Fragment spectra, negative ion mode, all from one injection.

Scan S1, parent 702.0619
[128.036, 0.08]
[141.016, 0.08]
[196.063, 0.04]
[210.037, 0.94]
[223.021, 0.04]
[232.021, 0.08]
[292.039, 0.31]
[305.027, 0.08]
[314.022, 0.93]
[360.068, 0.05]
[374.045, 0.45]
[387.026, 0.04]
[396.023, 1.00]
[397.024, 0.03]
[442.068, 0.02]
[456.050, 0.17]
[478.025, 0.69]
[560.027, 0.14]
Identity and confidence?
Formula only (level 4): C20H24F3NO23, [M-H]-. Retention time: 306 s.

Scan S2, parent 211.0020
[78.958, 1.00] (O3P-)
[88.041, 0.19]
[96.969, 0.13] (H2O4P-)
[138.982, 0.06]
[211.004, 0.05]
Best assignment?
C5H8O7P-; most likely C5H9O7P as [M-H]-. No structure assigned. Estimated probability 0.98. Retention time: 331 s.

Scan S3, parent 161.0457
[41.003, 0.41] (C2HO-)
[43.019, 0.68] (C2H3O-)
[44.997, 0.54] (CHO2-)
[51.023, 0.27] (C4H3-)
[51.029, 0.14]
[53.001, 0.14]
[55.020, 0.54] (C3H3O-)
[56.994, 0.14]
[57.037, 0.54]
[59.013, 0.27] (C2H3O2-)
[67.022, 0.27]
[71.012, 0.54]
[84.022, 0.41]
[85.028, 1.00] (C4H5O2-)
[88.037, 0.27]
[95.017, 0.27]
[133.040, 0.14]
What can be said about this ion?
Composition C6H9O5-; not identified further. Estimated probability 1.00. Retention time: 333 s.

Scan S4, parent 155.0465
[40.018, 0.06] (C2H2N-)
[44.997, 0.09] (CHO2-)
[59.014, 1.00] (C2H3O2-)
[66.034, 0.06] (C4H4N-)
[67.029, 0.06] (C3H3N2-)
[71.013, 0.03]
[72.992, 0.15] (C2HO3-)
[74.001, 0.03]
[75.010, 0.06]
[76.963, 0.03]
[76.974, 0.09]
[79.029, 0.06] (C4H3N2-)
[80.035, 0.03]
[81.044, 0.31]
[93.045, 0.48] (C5H5N2-)
[107.024, 0.03]
[109.041, 0.33] (C5H5N2O-)
[135.031, 0.03]
Best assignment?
Composition C6H7N2O3-; not identified further. Class: Azoles. Estimated probability 1.00. Retention time: 339 s.

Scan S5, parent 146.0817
[57.031, 0.33]
[61.989, 1.00]
[74.024, 1.00] (C2H4NO2-)
[98.024, 0.33] (C4H4NO2-)
Best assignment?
Composition C6H12NO3-; not identified further. Estimated probability 0.97. Retention time: 340 s.

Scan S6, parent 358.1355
[59.015, 0.28] (C2H3O2-)
[71.014, 0.18] (C3H3O2-)
[74.024, 0.19] (C2H4NO2-)
[85.030, 0.03]
[89.025, 1.00] (C3H5O3-)
[101.026, 0.17]
[113.026, 0.11]
[118.050, 0.54] (C4H8NO3-)
[119.034, 0.14] (C4H7O4-)
[131.036, 0.06]
[149.045, 0.31] (C5H9O5-)
What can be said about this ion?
Composition C12H24NO11-; not identified further. Estimated probability 0.91. Retention time: 340 s.

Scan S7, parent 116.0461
[40.008, 0.25]
[41.017, 0.84]
[55.031, 0.14] (C2H3N2-)
[74.026, 1.00] (C2H4NO2-)
Best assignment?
Composition C3H6N3O2-; not identified further. Class: Carboxylic acids and derivatives. Estimated probability 1.00. Retention time: 340 s.

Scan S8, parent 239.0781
[43.019, 0.03]
[44.997, 0.03]
[55.019, 0.05] (C3H3O-)
[59.013, 1.00] (C2H3O2-)
[61.987, 0.03]
[71.015, 0.33]
[73.029, 0.05] (C3H5O2-)
[74.023, 0.05]
[83.014, 0.03]
[85.028, 0.07] (C4H5O2-)
[89.025, 0.29] (C3H5O3-)
[101.029, 0.05]
[113.026, 0.05]
[118.049, 0.03]
[119.036, 0.05] (C4H7O4-)
[223.029, 0.03]
What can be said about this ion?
Composition C8H15O8-; not identified further. Estimated probability 0.99. Retention time: 341 s.
Chance of each structure for C8H16O8 [M-H]-: 2-(2,2-dihydroxyethoxy)-6-(hydroxymethyl)oxane-3,4,5-triol, OCC1OC(OCC(O)O)C(O)C(O)C1O (11%) | glycero-galacto-Octulose, OCC(O)C1OC(O)(CO)C(O)C(O)C1O (6%) | 2-(1,2-dihydroxyethoxy)-6-(hydroxymethyl)oxane-3,4,5-triol, OCC(O)OC1OC(CO)C(O)C(O)C1O (5%) | 6-(1,2,3-trihydroxypropyl)oxane-2,3,4,5-tetrol, OCC(O)C(O)C1OC(O)C(O)C(O)C1O (4%) | not listed (74%)

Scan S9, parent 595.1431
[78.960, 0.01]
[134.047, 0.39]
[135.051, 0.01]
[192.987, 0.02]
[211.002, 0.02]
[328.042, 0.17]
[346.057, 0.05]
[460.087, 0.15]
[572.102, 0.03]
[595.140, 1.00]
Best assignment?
Composition C20H24N10O10P-; not identified further. Class: Purine nucleotides. Estimated probability 0.99. Retention time: 343 s.

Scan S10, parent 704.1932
[96.968, 0.05]
[111.019, 0.09] (C4H3N2O2-)
[200.054, 0.05]
[215.056, 0.05]
[259.090, 1.00]
[260.084, 0.05]
[267.085, 0.05]
[323.030, 0.05]
[356.107, 0.05]
[400.113, 0.05]
[422.115, 0.09]
[437.051, 0.05]
[475.105, 0.05]
[519.108, 0.05]
[549.075, 0.09]
[549.101, 0.14]
[563.141, 0.09]
[660.152, 0.09] (C28H29F3NO14-)
Annotation?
Level 4: C29H34F3N3O14 | [M-H]-. Retention time: 346 s.

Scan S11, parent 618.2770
[118.049, 0.02]
[245.041, 0.13]
[259.095, 0.05]
[385.160, 0.02]
[385.187, 0.05]
[386.078, 0.05]
[398.159, 0.02]
[413.164, 0.02]
[512.194, 0.04]
[530.225, 0.07] (C30H35ClF2NO3-)
[544.222, 0.04] (C31H34ClF3NO2-)
[556.246, 0.05]
[574.249, 0.24] (C31H36ClF3N3O2-)
[575.232, 0.04] (C31H35ClF3N2O3-)
[588.256, 0.05] (C32H38ClF3N3O2-)
[600.255, 0.04]
[600.269, 0.05]
[618.276, 1.00] (C33H40ClF3N3O3- (precursor))
What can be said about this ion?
C33H40ClF3N3O3- fits the precursor and fragments; [M-H]- of C33H41ClF3N3O3. Structure not assigned. Retention time: 348 s.

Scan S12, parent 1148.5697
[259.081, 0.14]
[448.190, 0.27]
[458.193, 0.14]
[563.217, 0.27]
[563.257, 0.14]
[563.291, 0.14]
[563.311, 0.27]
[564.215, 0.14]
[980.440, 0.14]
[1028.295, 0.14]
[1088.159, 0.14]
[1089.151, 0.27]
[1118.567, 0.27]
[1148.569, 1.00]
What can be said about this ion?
Unknown. Retention time: 354 s.

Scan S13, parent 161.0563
[58.032, 0.15]
[74.024, 1.00] (C2H4NO2-)
[85.041, 0.15] (C3H5N2O-)
[87.062, 0.30]
[131.043, 0.15]
[133.043, 0.15]
Best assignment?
C5H9N2O4-; most likely C5H10N2O4 as [M-H]-. No structure assigned. Class: Carboxylic acids and derivatives. Estimated probability 0.94. Retention time: 355 s.
Chance of each structure for C5H10N2O4 [M-H]-: Serylglycine, NC(CO)C(=O)NCC(=O)O (28%) | Glycyl-serine, NCC(=O)NC(CO)C(=O)O (12%) | not listed (60%)

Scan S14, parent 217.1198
[41.003, 0.20] (C2HO-)
[42.000, 0.20] (CNO-)
[43.019, 0.30] (C2H3O-)
[58.027, 0.10]
[59.016, 0.50]
[70.031, 0.10] (C3H4NO-)
[74.020, 0.10]
[75.026, 0.10]
[76.031, 0.10] (C6H4-•)
[78.957, 0.10]
[83.031, 0.10]
[88.039, 0.20]
[89.046, 0.10]
[97.080, 0.20]
[99.092, 0.10] (C5H11N2-)
[129.097, 0.10]
[131.038, 0.10] (C8H5NO-•)
[145.097, 1.00] (C6H13N2O2-)
Identity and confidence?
C9H17N2O4-; most likely C9H18N2O4 as [M-H]-. No structure assigned. Class: Carboxylic acids and derivatives. Estimated probability 0.93. Retention time: 355 s.

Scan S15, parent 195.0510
[41.003, 0.03]
[44.996, 0.03]
[47.016, 0.03]
[55.018, 0.03] (C3H3O-)
[56.999, 0.08]
[57.034, 0.03] (C3H5O-)
[59.012, 0.42]
[71.014, 0.15] (C3H3O2-)
[72.994, 0.03]
[75.008, 1.00] (C2H3O3-)
[85.029, 0.11] (C4H5O2-)
[87.008, 0.04] (C3H3O3-)
[89.022, 0.04]
[99.010, 0.04] (C4H3O3-)
Which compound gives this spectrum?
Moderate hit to Gluconic acid, O=C(O)C(O)C(O)C(O)C(O)CO; C6H12O7 as [M-H]-. The formula is firmer than the structure. (Organic oxygen compounds / Organooxygen compounds). Retention time: 356 s.

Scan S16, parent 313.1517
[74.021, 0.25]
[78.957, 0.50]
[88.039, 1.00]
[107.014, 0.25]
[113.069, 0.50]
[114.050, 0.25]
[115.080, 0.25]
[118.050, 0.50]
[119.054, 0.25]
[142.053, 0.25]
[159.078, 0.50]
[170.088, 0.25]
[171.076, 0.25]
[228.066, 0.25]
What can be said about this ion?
Not annotated. Retention time: 360 s.

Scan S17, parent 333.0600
[74.022, 0.03]
[78.959, 0.70] (O3P-)
[96.970, 0.06] (H2O4P-)
[153.001, 0.13]
[171.006, 1.00] (C3H8O6P-)
[173.016, 0.03]
[188.938, 0.03]
Which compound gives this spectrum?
C9H18O11P-; most likely C9H19O11P as [M-H]-. No structure assigned. Estimated probability 0.93. Retention time: 360 s.
Chance of each structure for C9H19O11P [M-H]-: Glycerylphosphoinositol, O=P(O)(OCC(O)CO)OC1C(O)C(O)C(O)C(O)C1O (10%) | O=P(O)(OCC(O)CO)OC1OC(CO)C(O)C(O)C1O (3%) | not listed (87%)

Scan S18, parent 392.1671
[54.034, 0.07] (C3H4N-)
[59.015, 0.13] (C2H3O2-)
[72.045, 0.06] (C3H6NO-)
[88.040, 0.05] (C3H6NO2-)
[89.024, 0.10] (C3H5O3-)
[100.041, 0.24] (C4H6NO2-)
[101.023, 0.05]
[119.034, 0.06] (C4H7O4-)
[127.089, 0.19] (C6H11N2O-)
[171.078, 1.00] (C7H11N2O3-)
[392.165, 0.09] (C15H26N3O9- (precursor))
What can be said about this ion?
C15H26N3O9-; most likely C15H27N3O9 as [M-H]-. No structure assigned. Class: Organooxygen compounds. Estimated probability 0.99. Retention time: 365 s.
Chance of each structure for C15H27N3O9 [M-H]-: CC(=O)NC1C(OC(C)C(N)C(=O)NC(C)C(=O)O)OC(CO)C(O)C1O (in silico) (9%) | CC(=O)NC1C(OC(C)C(NC(=O)C(C)N)C(=O)O)OC(CO)C(O)C1O (in silico) (5%) | not listed (86%)

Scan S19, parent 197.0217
[62.964, 0.02]
[78.959, 1.00] (O3P-)
[96.970, 0.02]
[122.988, 0.07]
[150.980, 0.02]
[152.998, 0.10]
Best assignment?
C5H10O6P-; most likely C5H11O6P as [M-H]-. No structure assigned. Class: Glycerophospholipids. Estimated probability 0.96. Retention time: 372 s.
Chance of each structure for C5H11O6P [M-H]-: C=COP(=O)(O)OCC(O)CO (in silico) (7%) | (3-ethenoxy-2-hydroxypropyl) dihydrogen phosphate, C=COCC(O)COP(=O)(O)O (4%) | not listed (89%)

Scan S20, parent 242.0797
[78.958, 1.00] (O3P-)
[152.994, 0.06]
[168.040, 0.13]
Identity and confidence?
Composition C7H17NO6P-; not identified further. Class: Organic phosphoric acids and derivatives. Estimated probability 1.00. Retention time: 372 s.

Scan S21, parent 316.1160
[59.014, 0.84] (C2H3O2-)
[78.959, 0.49] (O3P- metaphosphate)
[152.994, 0.27]
[168.042, 0.98] (C4H11NO4P-)
[171.004, 0.08]
[242.079, 1.00] (C7H17NO6P- from *[N+](C)(C)CCOP(=O)([O-])OCC(O)CO)
What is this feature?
C8H20NO6P, seen as [M+CH3COO]-; assigned to Glycero-3-phosphocholine, C[N+](C)(C)CCOP(=O)([O-])OCC(O)CO. Class: Glycerophospholipids. Estimated probability 0.99. Retention time: 372 s.
Chance of each structure for C8H20NO6P [M+CH3COO]-: Glycero-3-phosphocholine, C[N+](C)(C)CCOP(=O)([O-])OCC(O)CO (99%) | not listed (1%)

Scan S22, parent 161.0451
[41.004, 0.13] (C2HO-)
[57.035, 1.00] (C3H5O-)
[59.013, 0.16] (C2H3O2-)
[99.043, 0.08]
[101.023, 0.04] (C4H5O3-)
Annotation?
Composition C6H9O5-; not identified further. Possibly formed in the source. Estimated probability 1.00. Retention time: 374 s.

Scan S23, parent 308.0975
[59.014, 0.03] (C2H3O2-)
[87.008, 1.00] (C3H3O3-)
[98.060, 0.21]
[119.034, 0.03] (C4H7O4-)
[154.062, 0.03]
[170.046, 0.11] (C7H8NO4-)
Which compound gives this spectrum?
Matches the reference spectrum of N-acetylneuraminate. Formula C11H19NO9, ion [M-H]-, structure O=C(O)C1(O)CC(O)C(N=C(C)O)C(C(O)C(O)CO)O1. The spectrum does not separate it from Aceneuramic acid (CC(=O)NC(C(O)CC(=O)C(=O)O)C(O)C(O)C(O)CO). Belongs to Organic oxygen compounds / Organooxygen compounds. Retention time: 374 s.

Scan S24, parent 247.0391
[40.020, 0.03]
[41.998, 0.19] (CNO-)
[56.051, 0.18] (C3H6N-)
[68.052, 0.06]
[74.024, 1.00] (C2H4NO2-)
[110.049, 0.04]
[111.058, 0.06]
[113.074, 0.04]
[123.056, 0.04]
[125.069, 0.17]
[139.051, 0.36] (C6H7N2O2-)
[151.049, 0.06]
[157.062, 0.06] (C6H9N2O3-)
[169.060, 0.02]
[183.038, 0.05]
Which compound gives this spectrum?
C8H11N2O5S-; most likely C8H12N2O5S as [M-H]-. No structure assigned. Class: Carboxylic acids and derivatives. Estimated probability 0.99. Retention time: 377 s.

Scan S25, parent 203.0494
[40.021, 0.04]
[41.999, 0.09] (CNO-)
[56.049, 0.04]
[59.012, 0.09]
[61.986, 0.09]
[70.029, 0.04] (C3H4NO-)
[71.012, 0.04]
[74.026, 1.00] (C2H4NO2-)
[75.006, 0.09]
[75.014, 0.09]
[87.005, 0.04]
[99.042, 0.04]
[113.072, 0.09] (C5H9N2O-)
[123.058, 0.09]
Which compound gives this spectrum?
C7H11N2O3S-; most likely C7H12N2O3S as [M-H]-. No structure assigned. Class: Carboxylic acids and derivatives. Estimated probability 0.94. Retention time: 377 s.
Chance of each structure for C7H12N2O3S [M-H]-: O=C(O)CNC(=O)C1CCSCN1 (in silico) (13%) | 2-[(2-methyl-1,3-thiazolidine-4-carbonyl)amino]acetic acid, CC1NC(C(=O)NCC(=O)O)CS1 (6%) | not listed (81%)

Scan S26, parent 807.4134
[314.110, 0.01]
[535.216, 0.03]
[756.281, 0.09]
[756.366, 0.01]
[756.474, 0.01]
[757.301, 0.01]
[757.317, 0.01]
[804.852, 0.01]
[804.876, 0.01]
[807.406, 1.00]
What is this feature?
Unassigned. Retention time: 379 s.

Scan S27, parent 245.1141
[59.015, 0.15] (C2H3O2-)
[71.015, 0.03]
[82.031, 0.05]
[84.044, 0.02]
[85.030, 0.02]
[87.009, 0.07] (C3H3O3-)
[99.011, 0.03]
[116.071, 1.00] (C5H10NO2-)
[117.019, 0.03]
[125.020, 0.02]
[128.036, 0.37] (C5H6NO3-)
[129.102, 0.02]
[161.044, 0.12]
[165.101, 0.04]
[179.057, 0.14]
[183.116, 0.05]
What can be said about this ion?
Composition C10H17N2O5-; not identified further. Class: Carboxylic acids and derivatives. Estimated probability 1.00. Retention time: 380 s.

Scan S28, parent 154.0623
[40.019, 0.04]
[42.001, 0.02]
[66.035, 0.09] (C4H4N-)
[67.029, 0.23] (C3H3N2-)
[72.007, 0.09]
[80.038, 0.19] (C4H4N2-•)
[81.044, 0.19]
[93.045, 1.00] (C5H5N2-)
[108.058, 0.02] (C5H6N3-)
[110.073, 0.06] (C5H8N3-)
[137.035, 0.04] (C6H5N2O2-)
Identity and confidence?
Level 2: histidine | C6H9N3O2 | [M-H]- | NC(Cc1cnc[nH]1)C(=O)O. Belongs to Carboxylic acids and derivatives. Retention time: 380 s.

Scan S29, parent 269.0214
[59.013, 0.17] (C2H3O2-)
[68.046, 0.06]
[71.013, 0.06] (C3H3O2-)
[72.009, 0.06] (C2H2NO2-)
[74.009, 0.23]
[78.954, 0.06]
[80.013, 0.06] (C2H3NNaO-)
[84.044, 0.17] (C2H7NNaO-)
[86.025, 0.06] (C3H4NO2-)
[89.024, 0.29] (C3H5O3-)
[100.002, 1.00] (CH3NNaO3-)
[101.025, 0.12] (C4H5O3-)
[124.003, 0.82]
[126.023, 0.12] (C2H8NO3S-)
[128.035, 0.76] (C5H6NO3-)
[179.021, 0.12]
[179.044, 0.63] (C6H8N2NaO3-)
[181.046, 0.12]
What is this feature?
C8H10N2NaO5S-; most likely C8H12N2O5S as [M+Na-2H]-. No structure assigned. Class: Carboxylic acids and derivatives. This ion alone may not settle the call. Estimated probability 0.92. Retention time: 380 s.

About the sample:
Species: Homo sapiens
MS platform: ABI Sciex 6600 TripleTOF
Genotype: wild type
Material: Cultured cells
Strain: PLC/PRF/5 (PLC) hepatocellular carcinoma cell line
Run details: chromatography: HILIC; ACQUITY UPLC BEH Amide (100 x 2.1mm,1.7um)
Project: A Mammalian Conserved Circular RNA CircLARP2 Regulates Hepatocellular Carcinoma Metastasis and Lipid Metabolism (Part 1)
